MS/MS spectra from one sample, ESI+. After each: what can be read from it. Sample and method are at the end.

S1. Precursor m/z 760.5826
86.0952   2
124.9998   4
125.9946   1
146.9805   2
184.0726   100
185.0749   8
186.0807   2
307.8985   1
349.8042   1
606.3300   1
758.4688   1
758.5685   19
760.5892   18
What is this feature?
Ion C42H83NO8P+, likely [M+H]+ of C42H82NO8P; structure open. Class: Glycerophospholipids. tR 533 s.
Assigned peaks: 760.5892 = C42H83NO8P+ (precursor); 184.0726 = C5H15NO4P+; 124.9998 = C2H6O4P+

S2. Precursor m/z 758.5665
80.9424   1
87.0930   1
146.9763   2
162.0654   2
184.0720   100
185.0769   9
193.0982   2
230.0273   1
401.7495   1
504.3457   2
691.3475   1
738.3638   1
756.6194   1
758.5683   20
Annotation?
phosphatidylcholine; PC 34:2; C42H80NO8P; [M+H]+. tR 534 s.
Assigned peaks: 758.5683 = C42H81NO8P+ (precursor); 184.0720 = C5H15NO4P+

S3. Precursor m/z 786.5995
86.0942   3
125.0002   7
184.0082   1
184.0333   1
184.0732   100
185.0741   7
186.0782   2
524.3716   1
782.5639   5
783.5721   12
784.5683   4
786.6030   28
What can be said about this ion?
phosphatidylcholine; PC 36:2; C44H84NO8P; [M+H]+. tR 540 s.
Assigned peaks: 786.6030 = C44H85NO8P+ (precursor); 184.0732 = C5H15NO4P+; 125.0002 = C2H6O4P+

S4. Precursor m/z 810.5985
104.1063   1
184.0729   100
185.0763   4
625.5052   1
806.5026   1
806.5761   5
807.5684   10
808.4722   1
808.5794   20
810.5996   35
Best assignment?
[M+H]+ of PC 38:4, C46H84NO8P (rule-based lipid annotation). Only the total of carbons and double bonds is known. tR 552 s.
Assigned peaks: 810.5996 = C46H85NO8P+ (precursor); 184.0729 = C5H15NO4P+

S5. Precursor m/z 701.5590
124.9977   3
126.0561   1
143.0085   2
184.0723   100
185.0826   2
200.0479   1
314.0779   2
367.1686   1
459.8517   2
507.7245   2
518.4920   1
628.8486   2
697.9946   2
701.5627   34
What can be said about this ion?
sphingomyelin; SM 34:2;O2; C39H77N2O6P; [M+H]+. tR 564 s.
Assigned peaks: 701.5627 = C39H78N2O6P+ (precursor); 184.0723 = C5H15NO4P+

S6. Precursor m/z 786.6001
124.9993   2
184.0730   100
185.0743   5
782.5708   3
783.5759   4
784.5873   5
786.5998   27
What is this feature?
Lipid: PC 36:2 (C44H84NO8P, [M+H]+). tR 570 s.
Assigned peaks: 786.5998 = C44H85NO8P+ (precursor); 184.0730 = C5H15NO4P+

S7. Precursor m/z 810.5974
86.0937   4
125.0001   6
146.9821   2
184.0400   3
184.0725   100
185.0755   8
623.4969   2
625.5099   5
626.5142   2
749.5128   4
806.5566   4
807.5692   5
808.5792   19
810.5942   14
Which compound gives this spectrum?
Ion C46H85NO8P+, likely [M+H]+ of C46H84NO8P; structure open. tR 644 s.
Assigned peaks: 810.5942 = C46H85NO8P+ (precursor); 625.5099 = C34H74O7P+; 184.0725 = C5H15NO4P+; 125.0001 = C2H6O4P+

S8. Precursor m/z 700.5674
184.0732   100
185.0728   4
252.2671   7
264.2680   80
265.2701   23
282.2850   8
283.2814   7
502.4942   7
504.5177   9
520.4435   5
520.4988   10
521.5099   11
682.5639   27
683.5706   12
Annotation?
Lipid: HexCer 18:1;O2/16:0 (C40H77NO8, [M+H]+). tR 645 s.
Assigned peaks: 682.5639 = C40H76NO7+ (loss of H2O); 521.5099 = C38H65+; 520.4988 = C38H64+•; 502.4942 = C34H64NO+; 264.2680 = C18H34N+; 252.2671 = C17H34N+

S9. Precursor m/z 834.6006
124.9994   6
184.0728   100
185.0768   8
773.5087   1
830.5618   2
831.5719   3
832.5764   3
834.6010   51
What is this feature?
[M+H]+ of PC 40:6, C48H84NO8P (rule-based lipid annotation). Sum composition; the individual chains are not resolved. tR 650 s.
Assigned peaks: 834.6010 = C48H85NO8P+ (precursor); 184.0728 = C5H15NO4P+; 124.9994 = C2H6O4P+

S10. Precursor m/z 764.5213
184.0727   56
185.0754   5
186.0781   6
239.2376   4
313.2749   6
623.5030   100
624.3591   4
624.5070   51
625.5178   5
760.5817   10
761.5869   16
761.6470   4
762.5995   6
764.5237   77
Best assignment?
The ion is C43H75NO8P+. Class: Glycerophospholipids. tR 665 s.
Assigned peaks: 764.5237 = C43H75NO8P+ (precursor); 625.5178 = C41H69O4+; 624.5070 = C37H71NO4P+; 623.5030 = C41H67O4+; 184.0727 = C5H15NO4P+

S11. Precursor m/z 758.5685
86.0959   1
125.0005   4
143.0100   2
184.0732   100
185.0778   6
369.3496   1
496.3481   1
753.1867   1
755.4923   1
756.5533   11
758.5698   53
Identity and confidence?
Fragments are those of a phosphatidylcholine. Mass fits PC 34:2, C42H80NO8P, as [M+H]+. Sum composition; the individual chains are not resolved. tR 677 s.
Assigned peaks: 758.5698 = C42H81NO8P+ (precursor); 184.0732 = C5H15NO4P+

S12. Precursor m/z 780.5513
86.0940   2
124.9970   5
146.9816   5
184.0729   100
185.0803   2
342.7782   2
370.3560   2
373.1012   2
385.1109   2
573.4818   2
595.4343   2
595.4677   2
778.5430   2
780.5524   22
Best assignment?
The ion is C42H80NNaO8P+. Another ion of the same compound would help confirm this. tR 702 s.
Assigned peaks: 780.5524 = C42H80NNaO8P+ (precursor); 146.9816 = C2H5NaO4P+

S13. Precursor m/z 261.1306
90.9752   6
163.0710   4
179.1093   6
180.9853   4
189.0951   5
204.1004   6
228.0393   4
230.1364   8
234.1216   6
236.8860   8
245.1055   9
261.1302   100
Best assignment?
Not annotated. tR 712 s.

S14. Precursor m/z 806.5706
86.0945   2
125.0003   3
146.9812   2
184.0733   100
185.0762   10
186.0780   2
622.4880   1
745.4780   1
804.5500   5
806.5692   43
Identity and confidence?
Lipid: PC 38:6 (C46H80NO8P, [M+H]+). Sum composition; the individual chains are not resolved. tR 739 s.
Assigned peaks: 806.5692 = C46H81NO8P+ (precursor); 184.0733 = C5H15NO4P+

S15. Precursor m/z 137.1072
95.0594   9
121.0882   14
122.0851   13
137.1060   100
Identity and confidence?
Ion C8H13N2+, likely [M+H]+ of C8H12N2; structure open. tR 780 s.
Assigned peaks: 137.1060 = C8H13N2+ (precursor); 121.0882 = C8H11N+•; 95.0594 = C5H7N2+ (loss of C3H6)
Chance of each structure: 2-Isopropyl-5-methylpyrazine, Cc1cnc(C(C)C)cn1 as [M+H]+ 37%; N,n-dimethyl-1,4-phenylenediamine, CN(C)c1ccc(N)cc1 as [M+H]+ 10%; 1-methyl-5,6,7,8-tetrahydroimidazo[1,2-a]pyridin-1-ium, C[n+]1ccn2c1CCCC2 as [M]+ 7%; something else 46%

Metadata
Organism or sample type: Mus musculus
MS platform: maXis
Health: autism spectrum disorder model
Dataset: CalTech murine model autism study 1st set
